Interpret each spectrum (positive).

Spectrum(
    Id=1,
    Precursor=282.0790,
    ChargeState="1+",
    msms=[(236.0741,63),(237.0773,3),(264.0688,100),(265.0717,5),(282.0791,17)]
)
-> Best ion formula, uncertain: C13H16NO4S+. Estimated probability 0.73. Observed at 155 s.
Peaks:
- m/z 282.0791 precursor
- m/z 264.0688 C13H14NO3S+
- m/z 236.0741 C12H14NO2S+

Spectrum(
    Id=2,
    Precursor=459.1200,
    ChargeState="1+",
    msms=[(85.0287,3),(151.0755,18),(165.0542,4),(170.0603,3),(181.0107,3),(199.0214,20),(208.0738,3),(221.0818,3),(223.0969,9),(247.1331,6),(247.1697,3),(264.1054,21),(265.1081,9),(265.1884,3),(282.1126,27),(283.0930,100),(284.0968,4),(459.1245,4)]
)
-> No confident match or formula. Observed at 160 s.

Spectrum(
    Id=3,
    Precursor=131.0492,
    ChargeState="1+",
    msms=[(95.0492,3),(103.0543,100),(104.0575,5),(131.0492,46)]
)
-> Composition C9H7O+; not identified further. Estimated probability 1.00. Observed at 155 s.
Peaks:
- m/z 131.0492 precursor
- m/z 103.0543 C8H7+
Chance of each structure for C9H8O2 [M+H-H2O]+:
- Cinnamic acid, O=C(O)C=Cc1ccccc1: 0.30
- something else: 0.70

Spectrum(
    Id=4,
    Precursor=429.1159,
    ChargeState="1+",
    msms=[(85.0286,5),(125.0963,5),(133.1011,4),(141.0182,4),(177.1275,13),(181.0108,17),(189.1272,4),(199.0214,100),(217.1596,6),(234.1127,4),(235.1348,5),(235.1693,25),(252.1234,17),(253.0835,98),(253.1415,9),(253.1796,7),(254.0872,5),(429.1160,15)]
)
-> Composition C20H22NaO9+; not identified further. Estimated probability 0.99. Observed at 156 s.
Peaks:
- m/z 429.1160 precursor
- m/z 253.0835 C14H14NaO3+
- m/z 199.0214 C6H8NaO6+
- m/z 181.0108 C6H6NaO5+
- m/z 177.1275 C12H17O+
- m/z 141.0182 C6H5O4+
- m/z 125.0963 C8H13O+
- m/z 85.0286 C4H5O2+

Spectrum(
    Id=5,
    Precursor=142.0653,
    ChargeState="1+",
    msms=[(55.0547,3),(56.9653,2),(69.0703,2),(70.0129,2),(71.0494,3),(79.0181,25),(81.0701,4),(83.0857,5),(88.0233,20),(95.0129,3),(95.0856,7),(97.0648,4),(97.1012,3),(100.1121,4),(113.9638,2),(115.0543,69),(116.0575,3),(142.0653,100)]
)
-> Composition C10H8N+; not identified further. May be an in-source fragment. Estimated probability 0.98. Observed at 161 s.
Peaks:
- m/z 142.0653 precursor
- m/z 115.0543 C9H7+

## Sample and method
Sample origin: Homo sapiens
Mass spectrometer: Q Exactive
Study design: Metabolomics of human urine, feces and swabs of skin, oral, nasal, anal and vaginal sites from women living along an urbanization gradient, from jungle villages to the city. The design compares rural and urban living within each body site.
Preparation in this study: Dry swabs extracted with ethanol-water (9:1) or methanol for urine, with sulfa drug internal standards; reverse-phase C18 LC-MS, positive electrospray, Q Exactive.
Sample metadata: extract: methanol; material: urine; clinical group: healthy; method: C18 positive ESI, Q Exactive
Dataset: Amerindians UrbanizationGradient
